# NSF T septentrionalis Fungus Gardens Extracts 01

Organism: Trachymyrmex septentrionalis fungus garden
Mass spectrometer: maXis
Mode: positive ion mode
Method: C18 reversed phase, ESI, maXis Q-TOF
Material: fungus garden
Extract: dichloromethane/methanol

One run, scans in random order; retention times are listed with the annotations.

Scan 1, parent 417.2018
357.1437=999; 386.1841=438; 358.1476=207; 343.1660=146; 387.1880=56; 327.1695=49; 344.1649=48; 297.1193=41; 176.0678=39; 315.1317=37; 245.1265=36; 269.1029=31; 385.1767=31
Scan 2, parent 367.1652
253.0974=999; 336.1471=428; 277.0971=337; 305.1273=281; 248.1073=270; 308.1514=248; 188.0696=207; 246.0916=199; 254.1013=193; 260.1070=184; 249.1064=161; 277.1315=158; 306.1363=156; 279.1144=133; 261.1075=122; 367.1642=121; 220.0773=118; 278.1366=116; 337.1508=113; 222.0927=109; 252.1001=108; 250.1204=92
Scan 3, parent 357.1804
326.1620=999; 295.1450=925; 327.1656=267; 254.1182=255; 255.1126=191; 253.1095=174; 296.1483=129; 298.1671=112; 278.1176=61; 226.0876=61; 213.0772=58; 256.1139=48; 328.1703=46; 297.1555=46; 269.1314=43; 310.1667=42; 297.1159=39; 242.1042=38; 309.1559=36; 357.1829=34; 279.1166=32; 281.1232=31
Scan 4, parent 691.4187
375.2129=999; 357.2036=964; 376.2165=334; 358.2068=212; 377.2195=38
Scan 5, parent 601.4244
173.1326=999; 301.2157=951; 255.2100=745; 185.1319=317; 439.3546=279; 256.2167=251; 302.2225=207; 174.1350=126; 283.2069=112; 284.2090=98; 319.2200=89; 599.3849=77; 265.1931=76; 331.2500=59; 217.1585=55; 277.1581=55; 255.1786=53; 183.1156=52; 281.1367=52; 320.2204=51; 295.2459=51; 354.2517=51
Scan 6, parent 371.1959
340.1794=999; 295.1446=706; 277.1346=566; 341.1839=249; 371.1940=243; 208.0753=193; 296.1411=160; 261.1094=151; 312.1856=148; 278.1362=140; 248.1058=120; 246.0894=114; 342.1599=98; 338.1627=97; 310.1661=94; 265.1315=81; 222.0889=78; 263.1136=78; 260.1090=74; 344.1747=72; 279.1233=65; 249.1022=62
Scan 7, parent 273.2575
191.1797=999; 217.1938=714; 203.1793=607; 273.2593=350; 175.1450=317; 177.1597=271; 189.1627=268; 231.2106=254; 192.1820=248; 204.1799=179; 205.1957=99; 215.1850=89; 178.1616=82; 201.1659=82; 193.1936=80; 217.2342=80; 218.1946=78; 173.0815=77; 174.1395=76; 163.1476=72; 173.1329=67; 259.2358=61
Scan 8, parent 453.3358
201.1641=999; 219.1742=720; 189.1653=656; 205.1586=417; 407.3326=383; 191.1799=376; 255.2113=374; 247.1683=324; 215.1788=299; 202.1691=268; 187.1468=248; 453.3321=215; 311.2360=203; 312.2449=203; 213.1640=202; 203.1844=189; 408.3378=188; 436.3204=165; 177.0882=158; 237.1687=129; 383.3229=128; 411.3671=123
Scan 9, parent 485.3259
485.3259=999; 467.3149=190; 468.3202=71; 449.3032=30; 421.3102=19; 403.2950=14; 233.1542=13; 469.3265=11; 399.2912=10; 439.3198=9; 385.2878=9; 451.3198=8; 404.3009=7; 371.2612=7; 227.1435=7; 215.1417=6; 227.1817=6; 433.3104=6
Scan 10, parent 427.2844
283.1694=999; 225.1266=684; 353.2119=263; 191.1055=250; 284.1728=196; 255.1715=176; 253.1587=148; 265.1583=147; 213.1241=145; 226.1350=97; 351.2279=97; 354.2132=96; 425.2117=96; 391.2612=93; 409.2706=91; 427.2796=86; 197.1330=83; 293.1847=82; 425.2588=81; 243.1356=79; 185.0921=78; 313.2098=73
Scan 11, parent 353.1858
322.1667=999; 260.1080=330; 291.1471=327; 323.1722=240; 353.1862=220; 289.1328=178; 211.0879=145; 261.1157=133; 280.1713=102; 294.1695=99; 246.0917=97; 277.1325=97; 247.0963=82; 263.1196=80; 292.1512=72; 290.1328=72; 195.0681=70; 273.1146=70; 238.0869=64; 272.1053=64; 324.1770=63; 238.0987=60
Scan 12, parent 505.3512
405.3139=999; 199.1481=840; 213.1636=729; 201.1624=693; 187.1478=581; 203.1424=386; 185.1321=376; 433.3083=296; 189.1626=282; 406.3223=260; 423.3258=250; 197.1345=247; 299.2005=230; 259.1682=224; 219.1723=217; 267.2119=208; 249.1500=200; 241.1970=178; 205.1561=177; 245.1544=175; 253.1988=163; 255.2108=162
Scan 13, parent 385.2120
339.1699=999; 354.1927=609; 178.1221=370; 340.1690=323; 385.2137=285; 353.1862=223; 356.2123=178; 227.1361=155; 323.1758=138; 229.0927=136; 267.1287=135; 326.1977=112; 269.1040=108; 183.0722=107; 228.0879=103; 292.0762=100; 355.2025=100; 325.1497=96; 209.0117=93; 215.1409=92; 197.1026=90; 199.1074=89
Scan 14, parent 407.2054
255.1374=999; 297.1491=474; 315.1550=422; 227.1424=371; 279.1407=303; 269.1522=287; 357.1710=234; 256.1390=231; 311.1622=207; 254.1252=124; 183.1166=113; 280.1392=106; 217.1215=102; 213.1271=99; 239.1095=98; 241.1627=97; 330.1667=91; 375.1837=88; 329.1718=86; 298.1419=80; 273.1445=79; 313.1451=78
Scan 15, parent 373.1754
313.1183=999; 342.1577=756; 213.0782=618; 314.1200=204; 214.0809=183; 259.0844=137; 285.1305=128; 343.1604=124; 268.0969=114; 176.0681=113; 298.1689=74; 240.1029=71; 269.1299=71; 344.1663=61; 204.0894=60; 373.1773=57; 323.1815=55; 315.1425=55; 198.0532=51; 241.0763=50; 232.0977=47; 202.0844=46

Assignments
1 (417.2018): Ion C22H29N2O6+, likely [M+H]+ of C22H28N2O6; structure open. Likely class: Gelsemium alkaloids. Observed at 3.9 min.
Annotated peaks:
  386.1841 = C21H26N2O5+•
  357.1437 = C19H21N2O5+ (C3H8O lost)
  343.1660 = C19H23N2O4+ (C3H6O2 lost)
  327.1695 = C19H23N2O3+ (C3H6O3 lost)
Possible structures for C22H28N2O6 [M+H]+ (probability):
  CCC1NC2CC3(C(=O)N(OC)c4cc(OC)ccc43)C3OCC2C1C3OC(C)=O (in silico) (0.11)
  CCC1(CO)NC2CC3(C(=O)N(OC)c4ccccc43)C3OCC2C1C3OC(C)=O (0.06)
  other (0.83)
2 (367.1652): Ion C21H23N2O4+, likely [M+H]+ of C21H22N2O4; structure open. Observed at 4.2 min.
Annotated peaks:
  367.1642 = C21H23N2O4+ precursor
  336.1471 = C20H20N2O3+•
  308.1514 = C19H20N2O2+•
  306.1363 = C19H18N2O2+•
  305.1273 = C19H17N2O2+ (C2H6O2 lost)
  277.1315 = C15H19NO4+•
  277.0971 = C17H13N2O2+ (C4H10O2 lost)
  260.1070 = C18H14NO+
  253.0974 = C15H13N2O2+
  248.1073 = C17H14NO+
  246.0916 = C17H12NO+
  188.0696 = C11H10NO2+
3 (357.1804): Ion C20H25N2O4+, likely [M+H]+ of C20H24N2O4; structure open. Observed at 3.3 min.
Annotated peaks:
  357.1829 = C20H25N2O4+ precursor
  326.1620 = C19H22N2O3+•
  298.1671 = C18H22N2O2+•
  295.1450 = C18H19N2O2+ (C2H6O2 lost)
  278.1176 = C18H16NO2+ (C2H9NO2 lost)
  255.1126 = C15H15N2O2+
  254.1182 = C16H16NO2+
  253.1095 = C16H15NO2+•
Possible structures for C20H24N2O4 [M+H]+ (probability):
  CC=C1CNC2CC3(C(=O)N(OC)c4cc(O)ccc43)C3CC1C2CO3 (0.08)
  CCC1=NC2CC3(C(=O)N(OC)c4cc(OC)ccc43)C3CC1C2CO3 (0.08)
  other (0.84)
4 (691.4187): Ion formula C40H60NaO8+; adduct and structure open. Observed at 5.6 min.
Annotated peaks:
  375.2129 = C20H32NaO5+
  357.2036 = C20H30NaO4+
5 (601.4244): Ion formula C40H57O4+; adduct and structure open. Likely class: Prenol lipids. Observed at 7.3 min.
Annotated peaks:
  439.3546 = C30H47O2+
  302.2225 = C20H30O2+•
  301.2157 = C20H29O2+
  277.1581 = C20H21O+
  255.2100 = C19H27+
  217.1585 = C15H21O+
  185.1319 = C14H17+
  173.1326 = C13H17+
6 (371.1959): Ion C21H27N2O4+, likely [M+H]+ of C21H26N2O4; structure open. Observed at 2.9 min.
Annotated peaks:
  371.1940 = C21H27N2O4+ precursor
  340.1794 = C20H24N2O3+•
  296.1411 = C19H20O3+•
  295.1446 = C18H19N2O2+ (C3H8O2 lost)
  277.1346 = C18H17N2O+ (C3H10O3 lost)
  246.0894 = C14H14O4+•
  208.0753 = C14H10NO+
Possible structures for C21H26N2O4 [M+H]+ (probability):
  CON1C(=O)C2(c3ccccc31)C1CC3C(CO1)C1C2C3(C(C)O)CN1C (0.35)
  other (0.65)
7 (273.2575): Ion formula C20H33+; adduct and structure open. Observed at 8.2 min.
Annotated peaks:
  273.2593 = C20H33+ precursor
  231.2106 = C17H27+ (C3H6 lost)
  217.1938 = C16H25+ (C4H8 lost)
  205.1957 = C15H25+ (C5H8 lost)
  203.1793 = C15H23+ (C5H10 lost)
  191.1797 = C14H23+ (C6H10 lost)
  189.1627 = C14H21+ (C6H12 lost)
  173.1329 = C13H17+
  163.1476 = C12H19+
8 (453.3358): Ion formula C30H45O3+; adduct and structure open. Observed at 8.0 min.
Annotated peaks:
  453.3321 = C30H45O3+ precursor
  312.2449 = C22H32O+•
  311.2360 = C22H31O+
  255.2113 = C19H27+
  247.1683 = C16H23O2+
  219.1742 = C15H23O+
  215.1788 = C16H23+
  213.1640 = C16H21+
  205.1586 = C14H21O+
  201.1641 = C15H21+
  191.1799 = C14H23+
9 (485.3259): Ion formula C30H45O5+; adduct and structure open. Observed at 5.9 min.
Annotated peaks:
  485.3259 = C30H45O5+ precursor
  467.3149 = C30H43O4+ (H2O lost)
  449.3032 = C30H41O3+ (2 H2O lost)
  439.3198 = C29H43O3+ (CH2O2 lost)
  421.3102 = C29H41O2+ (CH2O2 + H2O lost)
  385.2878 = C29H37+
  233.1542 = C15H21O2+
10 (427.2844): Ion formula C27H39O4+; adduct and structure open. Observed at 4.1 min.
Annotated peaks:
  427.2796 = C27H39O4+ precursor
  391.2612 = C27H35O2+ (2 H2O lost)
  353.2119 = C23H29O3+ (C4H10O lost)
  283.1694 = C19H23O2+
  265.1583 = C19H21O+
  253.1587 = C18H21O+
  225.1266 = C16H17O+
  197.1330 = C15H17+
11 (353.1858): Ion C21H25N2O3+, likely [M+H]+ of C21H24N2O3; structure open. Likely class: Gelsemium alkaloids. Observed at 3.1 min.
Annotated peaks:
  353.1862 = C21H25N2O3+ precursor
  322.1667 = C20H22N2O2+•
  289.1328 = C19H17N2O+ (C2H8O2 lost)
  277.1325 = C18H17N2O+ (C3H8O2 lost)
  261.1157 = C18H15NO+•
  260.1080 = C18H14NO+ (C3H11NO2 lost)
  238.0869 = C15H12NO2+
12 (505.3512): Ion C30H49O6+, likely [M+H]+ of C30H48O6; structure open. Observed at 4.9 min.
Annotated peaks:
  433.3083 = C30H41O2+ (H8O4 lost)
  423.3258 = C29H43O2+ (CH6O4 lost)
  406.3223 = C29H42O+•
  405.3139 = C29H41O+
  299.2005 = C20H27O2+
  259.1682 = C17H23O2+
  255.2108 = C19H27+
  245.1544 = C16H21O2+
  213.1636 = C16H21+
  203.1424 = C14H19O+
  199.1481 = C15H19+
  189.1626 = C14H21+
  187.1478 = C14H19+
  185.1321 = C14H17+
13 (385.2120): Ion formula C22H29N2O4+; adduct and structure open. Observed at 3.9 min.
Annotated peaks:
  385.2137 = C22H29N2O4+ precursor
  355.2025 = C21H27N2O3+ (CH2O lost)
  354.1927 = C21H26N2O3+•
  353.1862 = C21H25N2O3+ (CH4O lost)
  339.1699 = C20H23N2O3+ (C2H6O lost)
  326.1977 = C20H26N2O2+•
  323.1758 = C20H23N2O2+ (C2H6O2 lost)
  269.1040 = C16H15NO3+•
  199.1074 = C9H15N2O3+
  178.1221 = C11H16NO+
14 (407.2054): Ion formula C22H31O7+; adduct and structure open. Observed at 4.1 min.
Annotated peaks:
  357.1710 = C21H25O5+ (CH6O2 lost)
  297.1491 = C19H21O3+
  269.1522 = C18H21O2+
  255.1374 = C17H19O2+
  227.1424 = C16H19O+
  217.1215 = C14H17O2+
  213.1271 = C15H17O+
  183.1166 = C14H15+
15 (373.1754): Ion C20H25N2O5+, likely [M+H]+ of C20H24N2O5; structure open. Observed at 3.6 min.
Annotated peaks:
  373.1773 = C20H25N2O5+ precursor
  342.1577 = C19H22N2O4+•
  313.1183 = C17H17N2O4+ (C3H8O lost)
  268.0969 = C16H14NO3+
  259.0844 = C14H13NO4+•
  241.0763 = C17H9N2+
  232.0977 = C13H14NO3+
  213.0782 = C13H11NO2+•
